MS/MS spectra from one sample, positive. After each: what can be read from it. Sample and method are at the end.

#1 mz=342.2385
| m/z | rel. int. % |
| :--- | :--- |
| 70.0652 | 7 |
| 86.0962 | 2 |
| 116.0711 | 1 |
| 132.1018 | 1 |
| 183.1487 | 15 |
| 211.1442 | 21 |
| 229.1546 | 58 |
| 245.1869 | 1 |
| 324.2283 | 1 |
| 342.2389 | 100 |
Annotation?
Putatively diprotin A (C17H31N3O4, [M+H]+): CCC(C)C(NC(=O)C1CCCN1C(=O)C(N)C(C)CC)C(=O)O Stereochemistry is not determined. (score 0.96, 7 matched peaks). RT = 172 s.
Peak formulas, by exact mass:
- m/z 70.0652 C4H8N+
- m/z 86.0962 C5H12N+
- m/z 132.1018 C6H14NO2+
- m/z 183.1487 C10H19N2O+
- m/z 211.1442 C11H19N2O2+
- m/z 229.1546 C11H21N2O3+
- m/z 342.2389 C17H32N3O4+ (precursor)

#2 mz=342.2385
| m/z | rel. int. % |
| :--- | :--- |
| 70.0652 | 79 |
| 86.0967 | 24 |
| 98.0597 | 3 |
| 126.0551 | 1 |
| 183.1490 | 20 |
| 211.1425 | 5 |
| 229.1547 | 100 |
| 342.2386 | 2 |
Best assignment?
diprotin A, C17H31N3O4, [M+H]+, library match (level 2). SMILES CCC(C)C(N)C(=O)N1CCCC1C(=O)NC(C(=O)O)C(C)CC Stereochemistry is not determined. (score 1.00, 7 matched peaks). RT = 172 s.
Peak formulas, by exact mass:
- m/z 70.0652 C4H8N+
- m/z 86.0967 C5H12N+
- m/z 98.0597 C5H8NO+
- m/z 126.0551 C6H8NO2+
- m/z 183.1490 C10H19N2O+
- m/z 229.1547 C11H21N2O3+
- m/z 342.2386 C17H32N3O4+ (precursor)

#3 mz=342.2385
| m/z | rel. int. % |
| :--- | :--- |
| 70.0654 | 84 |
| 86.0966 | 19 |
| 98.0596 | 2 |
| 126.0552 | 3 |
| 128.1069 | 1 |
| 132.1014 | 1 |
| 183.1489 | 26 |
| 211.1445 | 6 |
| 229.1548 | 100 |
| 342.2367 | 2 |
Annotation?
C17H31N3O4, seen as [M+H]+. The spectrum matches diprotin A, CCC(C)C(N)C(=O)N1CCCC1C(=O)NC(C(=O)O)C(C)CC (MSI level 2). Stereochemistry is not determined. Compound class: Carboxylic acids and derivatives. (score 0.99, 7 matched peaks). RT = 173 s.
Peak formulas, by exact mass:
- m/z 70.0654 C4H8N+
- m/z 86.0966 C5H12N+
- m/z 98.0596 C5H8NO+
- m/z 126.0552 C6H8NO2+
- m/z 132.1014 C6H14NO2+
- m/z 183.1489 C10H19N2O+
- m/z 211.1445 C11H19N2O2+
- m/z 229.1548 C11H21N2O3+
- m/z 342.2367 C17H32N3O4+ (precursor)

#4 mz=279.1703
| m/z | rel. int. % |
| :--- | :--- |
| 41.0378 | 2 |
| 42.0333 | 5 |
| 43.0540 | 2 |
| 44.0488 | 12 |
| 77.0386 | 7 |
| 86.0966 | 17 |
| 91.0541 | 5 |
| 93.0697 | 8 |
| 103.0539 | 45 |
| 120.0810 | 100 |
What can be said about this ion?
C15H22N2O3, [M+H]+: H-Leu-Phe-OH or an isomer (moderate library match). CC(C)CC(N)C(=O)NC(Cc1ccccc1)C(=O)O Could also be Phenylalanylisoleucine (CCC(C)C(NC(=O)C(N)Cc1ccccc1)C(=O)O). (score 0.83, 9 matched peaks). RT = 173 s.
Peak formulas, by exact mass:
- m/z 41.0378 C3H5+
- m/z 42.0333 C2H4N+
- m/z 43.0540 C3H7+
- m/z 44.0488 C2H6N+
- m/z 77.0386 C6H5+
- m/z 86.0966 C5H12N+
- m/z 91.0541 C7H7+
- m/z 93.0697 C7H9+
- m/z 103.0539 C8H7+
- m/z 120.0810 C8H10N+

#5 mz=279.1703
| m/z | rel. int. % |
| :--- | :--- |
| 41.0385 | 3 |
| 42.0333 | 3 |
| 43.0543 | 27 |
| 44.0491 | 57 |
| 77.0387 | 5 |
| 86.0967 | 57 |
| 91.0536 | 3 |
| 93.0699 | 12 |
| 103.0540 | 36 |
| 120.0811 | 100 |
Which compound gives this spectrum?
[M+H]+ of H-Leu-Phe-OH (C15H22N2O3); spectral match. CC(C)CC(N)C(=O)NC(Cc1ccccc1)C(=O)O Stereochemistry is not determined. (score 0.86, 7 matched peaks). RT = 175 s.
Peak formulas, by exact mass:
- m/z 41.0385 C3H5+
- m/z 43.0543 C3H7+
- m/z 44.0491 C2H6N+
- m/z 86.0967 C5H12N+
- m/z 103.0540 C8H7+
- m/z 120.0811 C8H10N+

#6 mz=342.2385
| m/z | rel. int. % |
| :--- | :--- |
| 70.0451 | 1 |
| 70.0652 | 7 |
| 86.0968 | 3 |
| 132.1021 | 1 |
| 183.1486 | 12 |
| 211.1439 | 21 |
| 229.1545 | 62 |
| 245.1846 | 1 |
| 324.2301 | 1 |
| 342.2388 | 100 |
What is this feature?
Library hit: diprotin A; C17H31N3O4; [M+H]+; CCC(C)C(N)C(=O)N1CCCC1C(=O)NC(C(=O)O)C(C)CC. No standard was run, so an isomer is possible. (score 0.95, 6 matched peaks). RT = 175 s.
Peak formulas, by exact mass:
- m/z 70.0652 C4H8N+
- m/z 86.0968 C5H12N+
- m/z 132.1021 C6H14NO2+
- m/z 183.1486 C10H19N2O+
- m/z 211.1439 C11H19N2O2+
- m/z 229.1545 C11H21N2O3+
- m/z 342.2388 C17H32N3O4+ (precursor)

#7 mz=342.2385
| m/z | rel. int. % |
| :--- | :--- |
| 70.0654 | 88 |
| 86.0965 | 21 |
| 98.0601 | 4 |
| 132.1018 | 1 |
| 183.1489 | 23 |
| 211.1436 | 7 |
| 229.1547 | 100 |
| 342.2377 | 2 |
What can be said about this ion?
C17H31N3O4, seen as [M+H]+. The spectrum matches diprotin A, CCC(C)C(N)C(=O)N1CCCC1C(=O)NC(C(=O)O)C(C)CC (MSI level 2). Isomers are not excluded. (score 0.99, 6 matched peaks). RT = 175 s.
Peak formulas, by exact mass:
- m/z 70.0654 C4H8N+
- m/z 86.0965 C5H12N+
- m/z 98.0601 C5H8NO+
- m/z 132.1018 C6H14NO2+
- m/z 183.1489 C10H19N2O+
- m/z 211.1436 C11H19N2O2+
- m/z 229.1547 C11H21N2O3+
- m/z 342.2377 C17H32N3O4+ (precursor)

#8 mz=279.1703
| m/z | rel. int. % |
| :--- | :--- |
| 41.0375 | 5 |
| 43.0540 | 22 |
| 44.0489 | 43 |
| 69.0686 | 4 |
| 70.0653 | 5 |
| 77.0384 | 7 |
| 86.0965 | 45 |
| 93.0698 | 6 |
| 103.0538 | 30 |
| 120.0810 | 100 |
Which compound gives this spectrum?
[M+H]+ of H-Leu-Phe-OH (C15H22N2O3); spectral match. CC(C)CC(N)C(=O)NC(Cc1ccccc1)C(=O)O Isomers are not excluded. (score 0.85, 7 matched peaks). RT = 176 s.
Peak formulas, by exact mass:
- m/z 43.0540 C3H7+
- m/z 44.0489 C2H6N+
- m/z 86.0965 C5H12N+
- m/z 103.0538 C8H7+
- m/z 120.0810 C8H10N+

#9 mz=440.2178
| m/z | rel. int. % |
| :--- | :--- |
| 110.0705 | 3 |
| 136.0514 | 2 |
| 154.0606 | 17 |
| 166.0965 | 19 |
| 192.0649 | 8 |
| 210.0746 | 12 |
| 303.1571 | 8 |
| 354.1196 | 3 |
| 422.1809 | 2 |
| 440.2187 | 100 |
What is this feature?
Unknown. RT = 176 s

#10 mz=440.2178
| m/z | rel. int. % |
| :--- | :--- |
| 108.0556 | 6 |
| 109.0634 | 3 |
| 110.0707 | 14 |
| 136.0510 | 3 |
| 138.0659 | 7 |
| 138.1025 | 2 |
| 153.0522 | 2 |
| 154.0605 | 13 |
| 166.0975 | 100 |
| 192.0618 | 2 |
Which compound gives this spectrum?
Level 4: C24H29N3O5 | [M+H]+. RT = 177 s.
Peak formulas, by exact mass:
- m/z 108.0556 C5H6N3+
- m/z 110.0707 C5H8N3+
- m/z 138.0659 C6H8N3O+
- m/z 154.0605 C6H8N3O2+
- m/z 166.0975 C8H12N3O+

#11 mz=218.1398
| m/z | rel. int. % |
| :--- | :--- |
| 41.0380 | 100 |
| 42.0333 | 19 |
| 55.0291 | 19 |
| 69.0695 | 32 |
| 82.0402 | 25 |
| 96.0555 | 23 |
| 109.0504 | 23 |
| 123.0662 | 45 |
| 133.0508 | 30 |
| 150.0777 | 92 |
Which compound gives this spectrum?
C11H16N5+; most likely C11H15N5 as [M+H]+. No structure assigned. Likely class: Imidazopyrimidines. RT = 178 s.
Peak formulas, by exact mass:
- m/z 41.0380 C3H5+
- m/z 42.0333 C2H4N+
- m/z 55.0291 C2H3N2+
- m/z 69.0695 C5H9+
- m/z 82.0402 C3H4N3+
- m/z 96.0555 C4H6N3+
- m/z 109.0504 C4H5N4+
- m/z 123.0662 C5H7N4+
- m/z 133.0508 C6H5N4+
- m/z 150.0777 C6H8N5+

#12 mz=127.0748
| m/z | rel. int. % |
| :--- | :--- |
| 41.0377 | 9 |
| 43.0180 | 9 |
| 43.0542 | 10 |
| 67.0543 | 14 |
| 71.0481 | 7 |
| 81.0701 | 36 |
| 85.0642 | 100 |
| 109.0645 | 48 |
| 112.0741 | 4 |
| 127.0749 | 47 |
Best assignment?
C7H11O2+; most likely C7H10O2 as [M+H]+. No structure assigned. RT = 179 s.
Peak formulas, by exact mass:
- m/z 41.0377 C3H5+
- m/z 43.0180 C2H3O+
- m/z 43.0542 C3H7+
- m/z 67.0543 C5H7+
- m/z 81.0701 C6H9+
- m/z 85.0642 C5H9O+
- m/z 109.0645 C7H9O+
- m/z 127.0749 C7H11O2+ (precursor)

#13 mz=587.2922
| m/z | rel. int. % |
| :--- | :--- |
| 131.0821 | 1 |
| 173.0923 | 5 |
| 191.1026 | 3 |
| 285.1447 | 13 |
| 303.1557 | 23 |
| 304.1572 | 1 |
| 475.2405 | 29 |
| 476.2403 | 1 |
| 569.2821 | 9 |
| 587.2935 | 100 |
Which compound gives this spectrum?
C26H43N4O11+; most likely C26H42N4O11 as [M+H]+. No structure assigned. Likely class: Carboxylic acids and derivatives. RT = 179 s.
Peak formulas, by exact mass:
- m/z 173.0923 C7H13N2O3+
- m/z 191.1026 C7H15N2O4+
- m/z 285.1447 C13H21N2O5+
- m/z 303.1557 C13H23N2O6+
- m/z 475.2405 C20H35N4O9+
- m/z 569.2821 C26H41N4O10+
- m/z 587.2935 C26H43N4O11+ (precursor)
Candidates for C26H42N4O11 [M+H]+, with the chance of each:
- 21% CC(=O)NC(CCCN(O)C(=O)C=C(C)CCOC(=O)C(CCCN(O)C(=O)C=C(C)CCO)NC(C)=O)C(=O)O (in silico)
- 79% other

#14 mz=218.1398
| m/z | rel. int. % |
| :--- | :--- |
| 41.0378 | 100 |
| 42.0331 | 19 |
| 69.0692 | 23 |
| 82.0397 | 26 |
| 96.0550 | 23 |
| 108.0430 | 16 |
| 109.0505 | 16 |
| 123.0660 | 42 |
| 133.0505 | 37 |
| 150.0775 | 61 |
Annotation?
C11H16N5+; most likely C11H15N5 as [M+H]+. No structure assigned. RT = 180 s.
Peak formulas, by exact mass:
- m/z 41.0378 C3H5+
- m/z 42.0331 C2H4N+
- m/z 69.0692 C5H9+
- m/z 82.0397 C3H4N3+
- m/z 96.0550 C4H6N3+
- m/z 108.0430 C4H4N4+•
- m/z 109.0505 C4H5N4+
- m/z 123.0660 C5H7N4+
- m/z 133.0505 C6H5N4+
- m/z 150.0775 C6H8N5+

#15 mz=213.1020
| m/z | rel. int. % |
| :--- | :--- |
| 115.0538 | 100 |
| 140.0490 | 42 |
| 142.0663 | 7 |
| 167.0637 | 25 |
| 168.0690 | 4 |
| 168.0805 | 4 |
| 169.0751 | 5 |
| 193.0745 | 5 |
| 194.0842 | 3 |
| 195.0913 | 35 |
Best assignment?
C13H13N2O+; most likely C13H12N2O as [M+H]+. No structure assigned. RT = 180 s.
Peak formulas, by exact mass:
- m/z 115.0538 C9H7+
- m/z 140.0490 C10H6N+
- m/z 168.0805 C12H10N+
- m/z 169.0751 C11H9N2+
- m/z 195.0913 C13H11N2+
Candidates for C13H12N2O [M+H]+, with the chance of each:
- 49% Cordysinin C, CC(O)c1nccc2c1[nH]c1ccccc12
- 7% 2-(9H-beta-Carbolin-1-yl)ethanol, OCCc1nccc2c1[nH]c1ccccc12
- 6% 2-(1H-perimidin-2-yl)ethanol, OCCC1=Nc2cccc3cccc(c23)N1
- 5% 1-(1H-perimidin-2-yl)ethanol, CC(O)C1=Nc2cccc3cccc(c23)N1
- 33% other

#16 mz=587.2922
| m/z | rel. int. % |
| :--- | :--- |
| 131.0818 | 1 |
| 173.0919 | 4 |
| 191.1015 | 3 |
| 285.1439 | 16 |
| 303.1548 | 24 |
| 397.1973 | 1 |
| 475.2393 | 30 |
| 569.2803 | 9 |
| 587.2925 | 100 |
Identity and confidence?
C26H43N4O11+; most likely C26H42N4O11 as [M+H]+. No structure assigned. Likely class: Carboxylic acids and derivatives. RT = 180 s.
Peak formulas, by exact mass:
- m/z 173.0919 C7H13N2O3+
- m/z 191.1015 C7H15N2O4+
- m/z 285.1439 C13H21N2O5+
- m/z 303.1548 C13H23N2O6+
- m/z 475.2393 C20H35N4O9+
- m/z 569.2803 C26H41N4O10+
- m/z 587.2925 C26H43N4O11+ (precursor)
Candidates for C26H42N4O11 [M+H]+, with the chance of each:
- 21% CC(=O)NC(CCCN(O)C(=O)C=C(C)CCOC(=O)C(CCCN(O)C(=O)C=C(C)CCO)NC(C)=O)C(=O)O (in silico)
- 79% other

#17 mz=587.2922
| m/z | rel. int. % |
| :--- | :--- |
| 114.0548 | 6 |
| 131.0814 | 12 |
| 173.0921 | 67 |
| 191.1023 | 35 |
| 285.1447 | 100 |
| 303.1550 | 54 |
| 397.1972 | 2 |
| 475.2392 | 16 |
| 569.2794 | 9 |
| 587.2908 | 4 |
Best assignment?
C26H43N4O11+; most likely C26H42N4O11 as [M+H]+. No structure assigned. RT = 180 s.
Peak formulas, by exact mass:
- m/z 114.0548 C5H8NO2+
- m/z 131.0814 C5H11N2O2+
- m/z 173.0921 C7H13N2O3+
- m/z 191.1023 C7H15N2O4+
- m/z 285.1447 C13H21N2O5+
- m/z 303.1550 C13H23N2O6+
- m/z 475.2392 C20H35N4O9+
- m/z 587.2908 C26H43N4O11+ (precursor)
Candidates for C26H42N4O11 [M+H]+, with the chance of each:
- 22% CC(=O)NC(CCCN(O)C(=O)C=C(C)CCOC(=O)C(CCCN(O)C(=O)C=C(C)CCO)NC(C)=O)C(=O)O (in silico)
- 78% other

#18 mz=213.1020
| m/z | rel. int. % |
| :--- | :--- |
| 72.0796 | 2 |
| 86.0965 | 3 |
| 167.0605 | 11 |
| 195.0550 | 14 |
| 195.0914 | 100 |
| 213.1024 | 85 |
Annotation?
C13H13N2O+; most likely C13H12N2O as [M+H]+. No structure assigned. RT = 181 s.
Peak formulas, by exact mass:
- m/z 167.0605 C11H7N2+
- m/z 195.0914 C13H11N2+
- m/z 213.1024 C13H13N2O+ (precursor)
Candidates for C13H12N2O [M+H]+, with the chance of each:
- 12% Cordysinin C, CC(O)c1nccc2c1[nH]c1ccccc12
- 5% 2-(9H-beta-Carbolin-1-yl)ethanol, OCCc1nccc2c1[nH]c1ccccc12
- 83% other

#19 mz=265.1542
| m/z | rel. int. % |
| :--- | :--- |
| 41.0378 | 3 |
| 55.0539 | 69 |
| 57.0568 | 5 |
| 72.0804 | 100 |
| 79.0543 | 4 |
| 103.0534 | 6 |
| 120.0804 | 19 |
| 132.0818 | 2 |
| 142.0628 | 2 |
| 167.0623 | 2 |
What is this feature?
[M+H]+ of Valylphenylalanine (C14H20N2O3); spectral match. CC(C)C(N)C(=O)NC(Cc1ccccc1)C(=O)O. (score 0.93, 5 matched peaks). RT = 182 s.
Peak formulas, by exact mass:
- m/z 55.0539 C4H7+
- m/z 72.0804 C4H10N+ valine immonium
- m/z 103.0534 C8H7+
- m/z 120.0804 C8H10N+ phenylalanine immonium

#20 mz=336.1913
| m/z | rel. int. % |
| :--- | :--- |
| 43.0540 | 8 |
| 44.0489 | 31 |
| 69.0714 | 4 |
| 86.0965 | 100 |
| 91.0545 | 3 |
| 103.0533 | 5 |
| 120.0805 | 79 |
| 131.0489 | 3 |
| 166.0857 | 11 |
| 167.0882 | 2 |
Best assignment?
C17H26N3O4+; most likely C17H25N3O4 as [M+H]+. No structure assigned. RT = 182 s.
Peak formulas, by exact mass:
- m/z 43.0540 C3H7+
- m/z 44.0489 C2H6N+
- m/z 86.0965 C5H12N+
- m/z 103.0533 C8H7+
- m/z 120.0805 C8H10N+
- m/z 166.0857 C9H12NO2+
Candidates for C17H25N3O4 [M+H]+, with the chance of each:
- 24% Leu-Gly-Phe, CC(C)CC(N)C(=O)NCC(=O)NC(Cc1ccccc1)C(=O)O
- 5% Gly-Leu-Phe, CC(C)CC(NC(=O)CN)C(=O)NC(Cc1ccccc1)C(=O)O
- 71% other

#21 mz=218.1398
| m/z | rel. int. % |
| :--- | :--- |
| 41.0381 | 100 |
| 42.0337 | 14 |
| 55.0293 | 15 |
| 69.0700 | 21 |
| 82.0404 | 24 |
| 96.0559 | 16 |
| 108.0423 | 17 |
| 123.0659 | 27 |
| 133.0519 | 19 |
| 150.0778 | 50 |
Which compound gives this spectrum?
C11H16N5+; most likely C11H15N5 as [M+H]+. No structure assigned. Likely class: Imidazopyrimidines. RT = 183 s.
Peak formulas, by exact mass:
- m/z 41.0381 C3H5+
- m/z 42.0337 C2H4N+
- m/z 55.0293 C2H3N2+
- m/z 69.0700 C5H9+
- m/z 82.0404 C3H4N3+
- m/z 96.0559 C4H6N3+
- m/z 108.0423 C4H4N4+•
- m/z 123.0659 C5H7N4+
- m/z 150.0778 C6H8N5+

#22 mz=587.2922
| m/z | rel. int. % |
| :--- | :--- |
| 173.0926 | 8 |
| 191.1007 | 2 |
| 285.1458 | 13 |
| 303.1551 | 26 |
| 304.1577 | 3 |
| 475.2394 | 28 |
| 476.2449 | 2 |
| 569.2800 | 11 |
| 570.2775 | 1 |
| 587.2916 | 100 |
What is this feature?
C26H43N4O11+; most likely C26H42N4O11 as [M+H]+. No structure assigned. Likely class: Carboxylic acids and derivatives. RT = 183 s.
Peak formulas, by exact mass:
- m/z 173.0926 C7H13N2O3+
- m/z 303.1551 C13H23N2O6+
- m/z 475.2394 C20H35N4O9+
- m/z 569.2800 C26H41N4O10+
- m/z 587.2916 C26H43N4O11+ (precursor)
Candidates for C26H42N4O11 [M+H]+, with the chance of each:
- 21% CC(=O)NC(CCCN(O)C(=O)C=C(C)CCOC(=O)C(CCCN(O)C(=O)C=C(C)CCO)NC(C)=O)C(=O)O (in silico)
- 79% other

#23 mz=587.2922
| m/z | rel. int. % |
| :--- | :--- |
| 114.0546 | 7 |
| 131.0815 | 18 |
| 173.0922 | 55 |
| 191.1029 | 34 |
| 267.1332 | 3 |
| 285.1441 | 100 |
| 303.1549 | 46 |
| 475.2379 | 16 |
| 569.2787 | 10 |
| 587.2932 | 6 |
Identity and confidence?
C26H43N4O11+; most likely C26H42N4O11 as [M+H]+. No structure assigned. RT = 183 s.
Peak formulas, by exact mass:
- m/z 114.0546 C5H8NO2+
- m/z 131.0815 C5H11N2O2+
- m/z 173.0922 C7H13N2O3+
- m/z 191.1029 C7H15N2O4+
- m/z 285.1441 C13H21N2O5+
- m/z 303.1549 C13H23N2O6+
- m/z 587.2932 C26H43N4O11+ (precursor)
Candidates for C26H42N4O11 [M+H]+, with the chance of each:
- 22% CC(=O)NC(CCCN(O)C(=O)C=C(C)CCOC(=O)C(CCCN(O)C(=O)C=C(C)CCO)NC(C)=O)C(=O)O (in silico)
- 78% other

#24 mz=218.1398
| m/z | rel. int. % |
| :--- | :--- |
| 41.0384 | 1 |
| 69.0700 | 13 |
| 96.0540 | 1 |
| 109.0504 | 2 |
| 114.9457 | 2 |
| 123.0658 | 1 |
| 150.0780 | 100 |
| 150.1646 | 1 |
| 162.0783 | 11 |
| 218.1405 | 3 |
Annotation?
C11H16N5+; most likely C11H15N5 as [M+H]+. No structure assigned. RT = 185 s.
Peak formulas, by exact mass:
- m/z 69.0700 C5H9+
- m/z 150.0780 C6H8N5+
- m/z 162.0783 C7H8N5+
- m/z 218.1405 C11H16N5+ (precursor)
Candidates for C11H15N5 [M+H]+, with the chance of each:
- 38% 9-methyl-N-(3-methylbut-2-enyl)purin-6-amine, CC(C)=CCNc1ncnc2c1ncn2C
- 17% CC(C)=CCNc1ncnc2c1cnn2C
- 4% N-methyl-N-(3-methylbut-2-enyl)-7H-purin-6-amine, CC(C)=CCN(C)c1ncnc2nc[nH]c12
- 3% 7-methyl-N-(3-methylbut-2-enyl)purin-6-amine, CC(C)=CCNc1ncnc2ncn(C)c12
- 38% other

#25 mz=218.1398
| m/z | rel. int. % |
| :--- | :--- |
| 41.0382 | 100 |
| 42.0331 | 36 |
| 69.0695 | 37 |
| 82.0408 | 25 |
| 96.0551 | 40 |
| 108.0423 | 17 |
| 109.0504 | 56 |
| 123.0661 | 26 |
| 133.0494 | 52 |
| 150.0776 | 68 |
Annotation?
C11H16N5+; most likely C11H15N5 as [M+H]+. No structure assigned. Likely class: Imidazopyrimidines. RT = 185 s.
Peak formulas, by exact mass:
- m/z 41.0382 C3H5+
- m/z 42.0331 C2H4N+
- m/z 69.0695 C5H9+
- m/z 82.0408 C3H4N3+
- m/z 96.0551 C4H6N3+
- m/z 108.0423 C4H4N4+•
- m/z 109.0504 C4H5N4+
- m/z 123.0661 C5H7N4+
- m/z 150.0776 C6H8N5+

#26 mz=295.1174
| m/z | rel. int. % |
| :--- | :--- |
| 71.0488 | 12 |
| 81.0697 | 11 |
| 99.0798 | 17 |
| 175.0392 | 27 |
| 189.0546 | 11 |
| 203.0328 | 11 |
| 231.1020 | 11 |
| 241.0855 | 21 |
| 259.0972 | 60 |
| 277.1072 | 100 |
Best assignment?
C15H19O6+; most likely C15H18O6 as [M+H]+. No structure assigned. RT = 185 s.
Peak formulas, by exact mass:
- m/z 71.0488 C4H7O+
- m/z 81.0697 C6H9+
- m/z 99.0798 C6H11O+
- m/z 175.0392 C10H7O3+
- m/z 189.0546 C11H9O3+
- m/z 231.1020 C14H15O3+
- m/z 241.0855 C15H13O3+
- m/z 259.0972 C15H15O4+
- m/z 277.1072 C15H17O5+

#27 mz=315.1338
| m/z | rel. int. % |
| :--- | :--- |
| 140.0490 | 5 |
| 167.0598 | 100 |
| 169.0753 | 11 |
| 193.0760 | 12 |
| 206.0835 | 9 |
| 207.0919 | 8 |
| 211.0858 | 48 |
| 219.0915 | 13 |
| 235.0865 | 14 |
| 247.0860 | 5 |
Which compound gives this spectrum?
C17H19N2O4+; most likely C17H18N2O4 as [M+H]+. No structure assigned. RT = 186 s.
Peak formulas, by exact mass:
- m/z 140.0490 C10H6N+
- m/z 167.0598 C11H7N2+
- m/z 169.0753 C11H9N2+
- m/z 193.0760 C13H9N2+
- m/z 207.0919 C14H11N2+
- m/z 211.0858 C13H11N2O+
- m/z 219.0915 C15H11N2+
- m/z 235.0865 C15H11N2O+
- m/z 247.0860 C16H11N2O+
Candidates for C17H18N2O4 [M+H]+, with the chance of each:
- 12% COC(CC(=O)c1nccc2c1[nH]c1ccccc12)C(O)CO (in silico)
- 4% COC(CO)C(O)CC(=O)c1nccc2c1[nH]c1ccccc12 (in silico)
- 84% other

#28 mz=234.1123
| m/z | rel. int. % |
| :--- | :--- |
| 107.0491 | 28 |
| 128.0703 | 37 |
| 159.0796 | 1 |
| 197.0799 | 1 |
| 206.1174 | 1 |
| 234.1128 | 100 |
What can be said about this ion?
Ion formula C13H16NO3+; adduct and structure open. RT = 186 s.
Peak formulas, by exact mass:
- m/z 107.0491 C7H7O+
- m/z 128.0703 C6H10NO2+
- m/z 234.1128 C13H16NO3+ (precursor)

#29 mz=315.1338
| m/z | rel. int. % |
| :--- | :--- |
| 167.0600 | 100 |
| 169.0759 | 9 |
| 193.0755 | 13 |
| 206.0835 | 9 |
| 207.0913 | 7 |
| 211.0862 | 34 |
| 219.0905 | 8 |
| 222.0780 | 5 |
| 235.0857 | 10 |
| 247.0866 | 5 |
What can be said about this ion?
C17H19N2O4+; most likely C17H18N2O4 as [M+H]+. No structure assigned. Likely class: Harmala alkaloids. RT = 187 s.
Peak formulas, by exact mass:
- m/z 167.0600 C11H7N2+
- m/z 169.0759 C11H9N2+
- m/z 193.0755 C13H9N2+
- m/z 207.0913 C14H11N2+
- m/z 211.0862 C13H11N2O+
- m/z 235.0857 C15H11N2O+
- m/z 247.0866 C16H11N2O+
Candidates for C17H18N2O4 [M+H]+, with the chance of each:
- 12% COC(CC(=O)c1nccc2c1[nH]c1ccccc12)C(O)CO (in silico)
- 4% COC(CO)C(O)CC(=O)c1nccc2c1[nH]c1ccccc12 (in silico)
- 84% other

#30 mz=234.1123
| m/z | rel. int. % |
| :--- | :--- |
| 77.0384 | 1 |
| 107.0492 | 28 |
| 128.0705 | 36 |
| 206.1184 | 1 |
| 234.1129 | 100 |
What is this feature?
Ion formula C13H16NO3+; adduct and structure open. RT = 187 s.
Peak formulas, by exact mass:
- m/z 107.0492 C7H7O+
- m/z 128.0705 C6H10NO2+
- m/z 234.1129 C13H16NO3+ (precursor)

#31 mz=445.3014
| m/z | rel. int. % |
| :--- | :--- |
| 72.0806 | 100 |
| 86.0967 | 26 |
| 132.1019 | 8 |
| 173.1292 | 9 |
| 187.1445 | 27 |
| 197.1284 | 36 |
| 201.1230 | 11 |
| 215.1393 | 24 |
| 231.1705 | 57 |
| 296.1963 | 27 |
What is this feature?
C21H41N4O6+; most likely C21H40N4O6 as [M+H]+. No structure assigned. RT = 189 s.
Peak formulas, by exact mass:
- m/z 72.0806 C4H10N+
- m/z 86.0967 C5H12N+
- m/z 132.1019 C6H14NO2+
- m/z 173.1292 C8H17N2O2+
- m/z 187.1445 C9H19N2O2+
- m/z 197.1284 C10H17N2O2+
- m/z 201.1230 C9H17N2O3+
- m/z 215.1393 C10H19N2O3+
- m/z 231.1705 C11H23N2O3+
- m/z 296.1963 C15H26N3O3+
Candidates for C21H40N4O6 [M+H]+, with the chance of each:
- 4% CC(C)CC(N)C(=O)NC(C(=O)NC(C(=O)NC(CC(C)C)C(=O)O)C(C)C)C(C)O (in silico)
- 3% CCC(C)C(N)C(=O)NC(C(=O)NC(C(=O)NC(CC(C)C)C(=O)O)C(C)C)C(C)O (in silico)
- 3% CCC(C)C(NC(=O)C(NC(=O)C(NC(=O)C(N)CC(C)C)C(C)O)C(C)C)C(=O)O (in silico)
- 90% other

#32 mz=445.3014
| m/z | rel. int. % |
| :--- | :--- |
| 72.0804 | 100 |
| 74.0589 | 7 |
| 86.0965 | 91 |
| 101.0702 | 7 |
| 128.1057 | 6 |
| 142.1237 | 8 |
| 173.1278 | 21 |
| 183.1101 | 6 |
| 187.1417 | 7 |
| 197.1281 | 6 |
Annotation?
C21H41N4O6+; most likely C21H40N4O6 as [M+H]+. No structure assigned. RT = 189 s.
Peak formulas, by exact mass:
- m/z 72.0804 C4H10N+
- m/z 86.0965 C5H12N+
- m/z 101.0702 C4H9N2O+
- m/z 173.1278 C8H17N2O2+
- m/z 197.1281 C10H17N2O2+

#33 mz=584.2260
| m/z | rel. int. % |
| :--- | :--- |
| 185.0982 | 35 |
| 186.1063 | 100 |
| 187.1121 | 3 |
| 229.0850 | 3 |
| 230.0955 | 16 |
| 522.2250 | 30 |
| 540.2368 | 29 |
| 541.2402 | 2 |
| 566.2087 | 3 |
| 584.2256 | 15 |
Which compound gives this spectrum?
Unassigned. RT = 189 s

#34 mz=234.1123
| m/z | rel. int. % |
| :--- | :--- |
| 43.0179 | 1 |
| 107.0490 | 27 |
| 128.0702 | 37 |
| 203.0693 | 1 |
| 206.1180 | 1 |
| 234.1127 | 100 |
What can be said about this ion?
Ion formula C13H16NO3+; adduct and structure open. RT = 190 s.
Peak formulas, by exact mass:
- m/z 107.0490 C7H7O+
- m/z 128.0702 C6H10NO2+
- m/z 206.1180 C12H16NO2+
- m/z 234.1127 C13H16NO3+ (precursor)

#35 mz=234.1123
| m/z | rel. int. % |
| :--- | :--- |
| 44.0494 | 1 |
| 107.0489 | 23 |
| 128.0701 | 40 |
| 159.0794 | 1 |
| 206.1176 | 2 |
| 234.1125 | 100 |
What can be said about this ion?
Ion formula C13H16NO3+; adduct and structure open. RT = 191 s.
Peak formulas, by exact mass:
- m/z 107.0489 C7H7O+
- m/z 128.0701 C6H10NO2+
- m/z 206.1176 C12H16NO2+
- m/z 234.1125 C13H16NO3+ (precursor)

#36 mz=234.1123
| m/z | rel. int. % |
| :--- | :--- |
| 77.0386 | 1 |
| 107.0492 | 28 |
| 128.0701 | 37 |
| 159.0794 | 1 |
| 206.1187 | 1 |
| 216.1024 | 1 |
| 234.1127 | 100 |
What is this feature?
Ion formula probably C13H16NO3+. RT = 192 s.
Peak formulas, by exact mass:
- m/z 107.0492 C7H7O+
- m/z 128.0701 C6H10NO2+
- m/z 234.1127 C13H16NO3+ (precursor)

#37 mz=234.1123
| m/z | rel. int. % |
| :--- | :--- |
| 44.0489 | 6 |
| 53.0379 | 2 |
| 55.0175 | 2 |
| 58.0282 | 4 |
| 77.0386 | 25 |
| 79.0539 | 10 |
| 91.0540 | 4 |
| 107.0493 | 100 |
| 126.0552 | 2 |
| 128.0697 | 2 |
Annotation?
Ion formula C13H16NO3+; adduct and structure open. RT = 192 s.
Peak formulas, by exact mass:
- m/z 44.0489 C2H6N+
- m/z 58.0282 C2H4NO+
- m/z 77.0386 C6H5+
- m/z 79.0539 C6H7+
- m/z 91.0540 C7H7+
- m/z 107.0493 C7H7O+

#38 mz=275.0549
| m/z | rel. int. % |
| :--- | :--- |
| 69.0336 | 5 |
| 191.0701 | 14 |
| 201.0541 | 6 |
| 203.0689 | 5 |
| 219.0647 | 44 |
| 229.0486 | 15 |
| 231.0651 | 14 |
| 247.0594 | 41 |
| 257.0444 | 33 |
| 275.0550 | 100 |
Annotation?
C14H11O6+; most likely C14H10O6 as [M+H]+. No structure assigned. RT = 193 s.
Peak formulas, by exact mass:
- m/z 69.0336 C4H5O+
- m/z 191.0701 C11H11O3+
- m/z 201.0541 C12H9O3+
- m/z 219.0647 C12H11O4+
- m/z 229.0486 C13H9O4+
- m/z 231.0651 C13H11O4+
- m/z 247.0594 C13H11O5+
- m/z 257.0444 C14H9O5+
- m/z 275.0550 C14H11O6+ (precursor)
Candidates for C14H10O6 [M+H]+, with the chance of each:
- 6% 3,4,8,9-tetrahydroxy-1-methylbenzo[c]chromen-6-one, Cc1cc(O)c(O)c2oc(=O)c3cc(O)c(O)cc3c12
- 4% 3,4,9,10-tetrahydroxy-8-methylbenzo[c]chromen-6-one, Cc1cc2c(=O)oc3c(O)c(O)ccc3c2c(O)c1O
- 4% 1,2,3-trihydroxy-6-methoxyxanthen-9-one, COc1ccc2c(=O)c3c(O)c(O)c(O)cc3oc2c1
- 86% other

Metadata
Sample origin: Penicillium atrosanguineum
Instrument: 6545 Q-TOF LC/MS
Preparation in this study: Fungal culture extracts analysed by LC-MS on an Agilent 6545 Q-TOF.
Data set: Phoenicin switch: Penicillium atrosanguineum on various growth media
